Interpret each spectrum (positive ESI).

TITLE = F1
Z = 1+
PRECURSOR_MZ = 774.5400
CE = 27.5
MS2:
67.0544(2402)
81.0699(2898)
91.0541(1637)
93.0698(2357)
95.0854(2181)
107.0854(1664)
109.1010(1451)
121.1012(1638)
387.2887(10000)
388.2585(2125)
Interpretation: The ion is C45H77NO7P+. RT 1016 s.
Peak assignments: m/z 67.0544 C5H7+ | m/z 81.0699 C6H9+ | m/z 91.0541 C7H7+ | m/z 93.0698 C7H9+ | m/z 95.0854 C7H11+ | m/z 107.0854 C8H11+ | m/z 109.1010 C8H13+ | m/z 121.1012 C9H13+ | m/z 387.2887 C25H39O3+

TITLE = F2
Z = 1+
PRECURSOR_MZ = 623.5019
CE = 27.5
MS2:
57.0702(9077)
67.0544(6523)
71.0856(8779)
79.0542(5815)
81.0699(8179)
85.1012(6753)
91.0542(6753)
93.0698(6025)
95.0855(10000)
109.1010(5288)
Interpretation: The ion is C41H67O4+. RT 1013 s.
Peak assignments: m/z 57.0702 C4H9+ | m/z 67.0544 C5H7+ | m/z 71.0856 C5H11+ | m/z 79.0542 C6H7+ | m/z 81.0699 C6H9+ | m/z 85.1012 C6H13+ | m/z 91.0542 C7H7+ | m/z 93.0698 C7H9+ | m/z 95.0855 C7H11+ | m/z 109.1010 C8H13+

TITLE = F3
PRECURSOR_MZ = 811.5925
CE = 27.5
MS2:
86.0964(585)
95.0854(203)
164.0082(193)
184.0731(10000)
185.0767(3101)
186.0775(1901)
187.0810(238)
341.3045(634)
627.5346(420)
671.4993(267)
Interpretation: Unassigned. RT 1014 s.

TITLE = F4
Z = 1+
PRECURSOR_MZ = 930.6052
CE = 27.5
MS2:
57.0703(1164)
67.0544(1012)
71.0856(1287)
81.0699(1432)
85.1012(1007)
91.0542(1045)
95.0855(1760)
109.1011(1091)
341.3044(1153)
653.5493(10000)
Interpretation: Level 3: PI 40:5 | C49H85O13P | [M+NH4]+. RT 1010 s.
Peak assignments: m/z 57.0703 C4H9+ | m/z 67.0544 C5H7+ | m/z 71.0856 C5H11+ | m/z 81.0699 C6H9+ | m/z 85.1012 C6H13+ | m/z 91.0542 C7H7+ | m/z 95.0855 C7H11+ | m/z 109.1011 C8H13+ | m/z 341.3044 C21H41O3+

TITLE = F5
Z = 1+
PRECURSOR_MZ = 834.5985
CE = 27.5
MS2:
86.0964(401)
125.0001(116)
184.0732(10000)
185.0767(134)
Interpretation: [M+H]+ of PC 40:6, C48H84NO8P. RT 1008 s.
Peak assignments: m/z 86.0964 C5H12N+

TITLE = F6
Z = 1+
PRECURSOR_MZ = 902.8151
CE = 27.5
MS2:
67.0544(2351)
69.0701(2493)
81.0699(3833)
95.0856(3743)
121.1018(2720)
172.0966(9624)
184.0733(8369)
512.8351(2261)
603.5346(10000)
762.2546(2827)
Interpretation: The ion is best explained as C57H108NO6+. RT 1021 s.
Peak assignments: m/z 67.0544 C5H7+ | m/z 69.0701 C5H9+ | m/z 81.0699 C6H9+ | m/z 95.0856 C7H11+ | m/z 121.1018 C9H13+ | m/z 172.0966 C8H14NO3+ | m/z 603.5346 C39H71O4+

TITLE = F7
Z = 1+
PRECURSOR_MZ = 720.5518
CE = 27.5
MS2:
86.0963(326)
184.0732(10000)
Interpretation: The ion is C39H79NO8P+. RT 1018 s.

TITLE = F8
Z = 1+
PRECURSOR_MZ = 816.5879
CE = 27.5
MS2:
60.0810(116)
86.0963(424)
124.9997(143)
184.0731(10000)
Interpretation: Likely formula C48H82NO7P ([M+H]+, ion C48H83NO7P+). RT 1022 s.
Peak assignments: m/z 86.0963 C5H12N+

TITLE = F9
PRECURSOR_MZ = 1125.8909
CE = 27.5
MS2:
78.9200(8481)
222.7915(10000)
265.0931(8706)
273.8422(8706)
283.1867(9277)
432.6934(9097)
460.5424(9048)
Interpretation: Unassigned. RT 1007 s.

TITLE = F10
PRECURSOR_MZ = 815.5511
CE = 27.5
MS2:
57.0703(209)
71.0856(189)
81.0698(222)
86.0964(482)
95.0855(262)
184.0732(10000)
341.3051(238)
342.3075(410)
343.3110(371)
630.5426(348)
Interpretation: No annotation. RT 1018 s.

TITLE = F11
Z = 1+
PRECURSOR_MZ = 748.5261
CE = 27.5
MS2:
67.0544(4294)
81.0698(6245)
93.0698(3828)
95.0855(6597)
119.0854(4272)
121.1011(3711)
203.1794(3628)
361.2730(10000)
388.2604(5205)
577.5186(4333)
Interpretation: Unknown. RT 1017 s.

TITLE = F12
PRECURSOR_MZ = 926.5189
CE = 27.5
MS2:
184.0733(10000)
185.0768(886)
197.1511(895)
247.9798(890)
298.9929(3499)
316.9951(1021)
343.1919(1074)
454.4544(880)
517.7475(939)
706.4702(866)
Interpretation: Unknown. RT 1009 s.

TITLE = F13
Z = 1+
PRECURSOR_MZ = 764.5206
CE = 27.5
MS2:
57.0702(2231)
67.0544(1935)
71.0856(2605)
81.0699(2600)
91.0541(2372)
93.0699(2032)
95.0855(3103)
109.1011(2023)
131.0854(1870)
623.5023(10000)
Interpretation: Level 3: PE 38:6 | C43H74NO8P | [M+H]+. RT 1015 s.
Peak assignments: m/z 57.0702 C4H9+ | m/z 67.0544 C5H7+ | m/z 71.0856 C5H11+ | m/z 81.0699 C6H9+ | m/z 91.0541 C7H7+ | m/z 93.0699 C7H9+ | m/z 95.0855 C7H11+ | m/z 109.1011 C8H13+ | m/z 131.0854 C10H11+ | m/z 623.5023 C41H67O4+

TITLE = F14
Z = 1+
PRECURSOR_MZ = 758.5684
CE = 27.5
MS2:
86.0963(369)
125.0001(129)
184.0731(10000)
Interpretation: [M+H]+ of PC 34:2, C42H80NO8P. RT 1022 s.

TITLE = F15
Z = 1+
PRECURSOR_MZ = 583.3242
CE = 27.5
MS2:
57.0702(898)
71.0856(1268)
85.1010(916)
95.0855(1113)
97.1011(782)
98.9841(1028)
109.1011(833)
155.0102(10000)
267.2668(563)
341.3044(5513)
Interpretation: [M+H-H2O]+ of LPI 18:0, C27H53O12P. RT 999 s.
Peak assignments: m/z 57.0702 C4H9+ | m/z 71.0856 C5H11+ | m/z 85.1010 C6H13+ | m/z 95.0855 C7H11+ | m/z 97.1011 C7H13+ | m/z 98.9841 H4O4P+ | m/z 109.1011 C8H13+ | m/z 155.0102 C3H8O5P+ | m/z 267.2668 C18H35O+ | m/z 341.3044 C21H41O3+

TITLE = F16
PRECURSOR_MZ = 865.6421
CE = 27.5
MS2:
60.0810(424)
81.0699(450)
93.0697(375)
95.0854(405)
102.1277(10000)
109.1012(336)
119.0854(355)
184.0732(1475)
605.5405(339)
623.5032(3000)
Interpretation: Not annotated. RT 1003 s.

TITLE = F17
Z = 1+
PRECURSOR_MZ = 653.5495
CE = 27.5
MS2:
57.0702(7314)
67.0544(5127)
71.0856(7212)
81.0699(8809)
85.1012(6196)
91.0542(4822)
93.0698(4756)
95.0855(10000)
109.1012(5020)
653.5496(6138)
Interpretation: The ion is C43H73O4+. Likely class: Glycerolipids. RT 1012 s.
Peak assignments: m/z 57.0702 C4H9+ | m/z 67.0544 C5H7+ | m/z 71.0856 C5H11+ | m/z 81.0699 C6H9+ | m/z 85.1012 C6H13+ | m/z 91.0542 C7H7+ | m/z 93.0698 C7H9+ | m/z 95.0855 C7H11+ | m/z 109.1012 C8H13+ | m/z 653.5496 C43H73O4+ precursor

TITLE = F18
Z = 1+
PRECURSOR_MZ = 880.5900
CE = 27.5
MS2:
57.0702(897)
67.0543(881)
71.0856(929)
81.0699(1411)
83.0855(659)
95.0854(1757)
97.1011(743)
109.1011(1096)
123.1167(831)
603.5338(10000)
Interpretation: Fragments are those of a phosphatidylinositol. Mass fits PI 36:2, C45H83O13P, as [M+NH4]+. RT 1025 s.
Peak assignments: m/z 57.0702 C4H9+ | m/z 67.0543 C5H7+ | m/z 71.0856 C5H11+ | m/z 81.0699 C6H9+ | m/z 83.0855 C6H11+ | m/z 95.0854 C7H11+ | m/z 97.1011 C7H13+ | m/z 109.1011 C8H13+ | m/z 123.1167 C9H15+ | m/z 603.5338 C39H71O4+

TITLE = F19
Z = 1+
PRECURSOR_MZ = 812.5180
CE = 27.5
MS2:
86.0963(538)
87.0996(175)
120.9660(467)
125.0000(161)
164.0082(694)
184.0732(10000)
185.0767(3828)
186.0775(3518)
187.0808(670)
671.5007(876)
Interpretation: The ion is C45H76NNaO8P+. This ion alone may not settle the call. RT 1009 s.
Peak assignments: m/z 86.0963 C5H12N+ | m/z 164.0082 C2H8NNaO4P+

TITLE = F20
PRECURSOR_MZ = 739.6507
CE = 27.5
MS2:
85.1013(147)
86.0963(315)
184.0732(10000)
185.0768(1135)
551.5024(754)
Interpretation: Unknown. RT 1023 s.

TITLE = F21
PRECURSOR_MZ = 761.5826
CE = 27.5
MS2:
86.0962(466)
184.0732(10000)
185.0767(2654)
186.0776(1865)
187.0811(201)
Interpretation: Unknown. RT 1003 s.

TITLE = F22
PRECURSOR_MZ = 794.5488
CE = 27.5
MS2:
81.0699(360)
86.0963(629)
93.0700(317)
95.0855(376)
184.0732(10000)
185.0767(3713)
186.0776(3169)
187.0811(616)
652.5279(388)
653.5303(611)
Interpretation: Unknown. RT 1016 s.

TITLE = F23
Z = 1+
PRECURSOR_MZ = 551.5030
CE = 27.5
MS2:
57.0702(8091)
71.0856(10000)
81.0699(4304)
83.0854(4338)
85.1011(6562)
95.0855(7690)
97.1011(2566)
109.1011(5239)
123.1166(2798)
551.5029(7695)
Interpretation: The ion is C35H67O4+. RT 1017 s.
Peak assignments: m/z 57.0702 C4H9+ | m/z 71.0856 C5H11+ | m/z 81.0699 C6H9+ | m/z 83.0854 C6H11+ | m/z 85.1011 C6H13+ | m/z 95.0855 C7H11+ | m/z 97.1011 C7H13+ | m/z 109.1011 C8H13+ | m/z 123.1166 C9H15+ | m/z 551.5029 C35H67O4+ precursor

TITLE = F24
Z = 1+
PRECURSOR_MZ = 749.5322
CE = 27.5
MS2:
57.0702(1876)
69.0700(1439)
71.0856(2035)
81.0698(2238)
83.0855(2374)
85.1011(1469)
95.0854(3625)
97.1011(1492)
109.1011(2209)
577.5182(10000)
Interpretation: Likely formula C40H77O10P ([M+H]+, ion C40H78O10P+). RT 1028 s.
Peak assignments: m/z 57.0702 C4H9+ | m/z 69.0700 C5H9+ | m/z 71.0856 C5H11+ | m/z 81.0698 C6H9+ | m/z 83.0855 C6H11+ | m/z 85.1011 C6H13+ | m/z 95.0854 C7H11+ | m/z 97.1011 C7H13+ | m/z 109.1011 C8H13+ | m/z 577.5182 C37H69O4+

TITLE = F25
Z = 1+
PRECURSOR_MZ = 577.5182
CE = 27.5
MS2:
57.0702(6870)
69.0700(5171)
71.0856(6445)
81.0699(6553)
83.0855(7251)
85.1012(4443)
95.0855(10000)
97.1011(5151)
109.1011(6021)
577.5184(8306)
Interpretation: The ion is C37H69O4+. Likely class: Glycerolipids. RT 1024 s.
Peak assignments: m/z 57.0702 C4H9+ | m/z 69.0700 C5H9+ | m/z 71.0856 C5H11+ | m/z 81.0699 C6H9+ | m/z 83.0855 C6H11+ | m/z 85.1012 C6H13+ | m/z 95.0855 C7H11+ | m/z 97.1011 C7H13+ | m/z 109.1011 C8H13+ | m/z 577.5184 C37H69O4+ precursor

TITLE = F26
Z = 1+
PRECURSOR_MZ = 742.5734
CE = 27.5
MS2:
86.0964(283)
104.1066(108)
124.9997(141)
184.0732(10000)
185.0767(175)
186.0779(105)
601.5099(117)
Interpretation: [M+H]+ of PC O-34:3, C42H80NO7P (rule-based lipid annotation). Only the total of carbons and double bonds is known. RT 1011 s.

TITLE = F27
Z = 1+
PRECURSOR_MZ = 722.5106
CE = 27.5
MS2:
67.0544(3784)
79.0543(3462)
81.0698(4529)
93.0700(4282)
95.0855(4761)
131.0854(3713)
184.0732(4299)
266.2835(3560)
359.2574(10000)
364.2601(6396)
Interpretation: The ion is C41H73NO7P+. RT 1018 s.
Peak assignments: m/z 67.0544 C5H7+ | m/z 79.0543 C6H7+ | m/z 81.0698 C6H9+ | m/z 93.0700 C7H9+ | m/z 95.0855 C7H11+ | m/z 131.0854 C10H11+ | m/z 266.2835 C18H36N+ | m/z 359.2574 C23H35O3+ | m/z 364.2601 C18H39NO4P+

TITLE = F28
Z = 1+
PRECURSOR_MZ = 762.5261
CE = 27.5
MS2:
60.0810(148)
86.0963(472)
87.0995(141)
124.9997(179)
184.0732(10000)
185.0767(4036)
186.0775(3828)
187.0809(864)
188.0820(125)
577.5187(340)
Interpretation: Likely formula C40H76NO10P ([M+H]+, ion C40H77NO10P+). RT 1012 s.
Peak assignments: m/z 86.0963 C5H12N+

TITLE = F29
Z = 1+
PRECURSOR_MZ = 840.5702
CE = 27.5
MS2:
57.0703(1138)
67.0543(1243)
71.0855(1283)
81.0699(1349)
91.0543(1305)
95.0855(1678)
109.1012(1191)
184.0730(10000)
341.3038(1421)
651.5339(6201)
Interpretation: Level 3: PG 40:6 | C46H79O10P | [M+NH4]+. RT 1007 s.
Peak assignments: m/z 57.0703 C4H9+ | m/z 67.0543 C5H7+ | m/z 71.0855 C5H11+ | m/z 81.0699 C6H9+ | m/z 91.0543 C7H7+ | m/z 95.0855 C7H11+ | m/z 109.1012 C8H13+ | m/z 341.3038 C21H41O3+

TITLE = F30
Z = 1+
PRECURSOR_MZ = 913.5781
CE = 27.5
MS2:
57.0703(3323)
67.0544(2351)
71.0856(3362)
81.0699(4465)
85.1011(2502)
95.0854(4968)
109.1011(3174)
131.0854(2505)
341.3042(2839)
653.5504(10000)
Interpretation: [M+H]+ of PI 40:5, C49H85O13P. RT 1002 s.
Peak assignments: m/z 57.0703 C4H9+ | m/z 67.0544 C5H7+ | m/z 71.0856 C5H11+ | m/z 81.0699 C6H9+ | m/z 85.1011 C6H13+ | m/z 95.0854 C7H11+ | m/z 109.1011 C8H13+ | m/z 131.0854 C10H11+ | m/z 341.3042 C21H41O3+ | m/z 653.5504 C43H73O4+

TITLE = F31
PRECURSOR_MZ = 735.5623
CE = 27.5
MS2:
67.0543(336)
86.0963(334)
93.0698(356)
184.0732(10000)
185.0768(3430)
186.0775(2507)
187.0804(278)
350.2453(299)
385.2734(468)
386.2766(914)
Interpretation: No annotation. RT 1002 s.

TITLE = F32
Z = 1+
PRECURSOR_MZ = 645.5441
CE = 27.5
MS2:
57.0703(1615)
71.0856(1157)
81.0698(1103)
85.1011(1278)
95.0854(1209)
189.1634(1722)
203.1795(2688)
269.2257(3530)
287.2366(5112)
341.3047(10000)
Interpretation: Likely formula C41H72O5 ([M+H]+, ion C41H73O5+). RT 998 s.
Peak assignments: m/z 57.0703 C4H9+ | m/z 71.0856 C5H11+ | m/z 81.0698 C6H9+ | m/z 85.1011 C6H13+ | m/z 95.0854 C7H11+ | m/z 189.1634 C14H21+ | m/z 203.1795 C15H23+ | m/z 269.2257 C20H29+ | m/z 287.2366 C20H31O+ | m/z 341.3047 C21H41O3+

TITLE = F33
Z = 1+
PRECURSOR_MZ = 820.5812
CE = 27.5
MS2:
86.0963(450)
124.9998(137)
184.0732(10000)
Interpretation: Likely formula C47H82NO8P ([M+H]+, ion C47H83NO8P+). RT 1004 s.
Peak assignments: m/z 86.0963 C5H12N+

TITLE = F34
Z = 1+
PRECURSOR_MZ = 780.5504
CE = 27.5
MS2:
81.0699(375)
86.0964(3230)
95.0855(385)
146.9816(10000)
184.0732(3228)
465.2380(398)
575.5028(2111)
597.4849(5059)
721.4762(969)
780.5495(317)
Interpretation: Likely formula C42H80NO8P ([M+Na]+, ion C42H80NNaO8P+). Likely class: Glycerophospholipids. RT 1019 s.
Peak assignments: m/z 86.0964 C5H12N+ | m/z 146.9816 C2H5NaO4P+ | m/z 721.4762 C39H71NaO8P+ (C3H9N lost) | m/z 780.5495 C42H80NNaO8P+ precursor

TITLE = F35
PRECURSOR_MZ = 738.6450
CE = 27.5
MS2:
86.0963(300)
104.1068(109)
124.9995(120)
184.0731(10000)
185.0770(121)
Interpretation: No confident match or formula. RT 1016 s.

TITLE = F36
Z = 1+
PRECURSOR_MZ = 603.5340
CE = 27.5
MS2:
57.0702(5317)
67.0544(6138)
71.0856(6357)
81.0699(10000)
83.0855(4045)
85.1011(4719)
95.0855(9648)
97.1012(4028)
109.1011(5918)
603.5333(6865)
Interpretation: The ion is C39H71O4+. RT 1025 s.
Peak assignments: m/z 57.0702 C4H9+ | m/z 67.0544 C5H7+ | m/z 71.0856 C5H11+ | m/z 81.0699 C6H9+ | m/z 83.0855 C6H11+ | m/z 85.1011 C6H13+ | m/z 95.0855 C7H11+ | m/z 97.1012 C7H13+ | m/z 109.1011 C8H13+ | m/z 603.5333 C39H71O4+ precursor

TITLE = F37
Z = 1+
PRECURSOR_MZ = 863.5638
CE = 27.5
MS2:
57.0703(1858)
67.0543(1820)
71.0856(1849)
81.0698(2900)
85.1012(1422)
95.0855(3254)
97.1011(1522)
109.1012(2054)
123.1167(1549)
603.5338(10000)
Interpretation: Likely formula C45H83O13P ([M+H]+, ion C45H84O13P+). RT 1026 s.
Peak assignments: m/z 57.0703 C4H9+ | m/z 67.0543 C5H7+ | m/z 71.0856 C5H11+ | m/z 81.0698 C6H9+ | m/z 85.1012 C6H13+ | m/z 95.0855 C7H11+ | m/z 97.1011 C7H13+ | m/z 109.1012 C8H13+ | m/z 123.1167 C9H15+ | m/z 603.5338 C39H71O4+

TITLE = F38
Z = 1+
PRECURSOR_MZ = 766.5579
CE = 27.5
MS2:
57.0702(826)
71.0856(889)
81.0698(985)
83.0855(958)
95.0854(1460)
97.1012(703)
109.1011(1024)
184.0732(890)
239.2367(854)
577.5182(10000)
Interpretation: [M+NH4]+ of PG 34:1, C40H77O10P (rule-based lipid annotation). RT 1028 s.
Peak assignments: m/z 57.0702 C4H9+ | m/z 71.0856 C5H11+ | m/z 81.0698 C6H9+ | m/z 83.0855 C6H11+ | m/z 95.0854 C7H11+ | m/z 97.1012 C7H13+ | m/z 109.1011 C8H13+ | m/z 239.2367 C16H31O+ | m/z 577.5182 C37H69O4+

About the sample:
MS platform: Thermo Q Exactive Orbitrap
Method: positive mode
Run type: pooled QC
Run details: material: Heart; sample source: Heart; chromatography: Reversed phase; Imtakt Cadenza CD-C18 (150 x 2.1mm, 3um)
Title: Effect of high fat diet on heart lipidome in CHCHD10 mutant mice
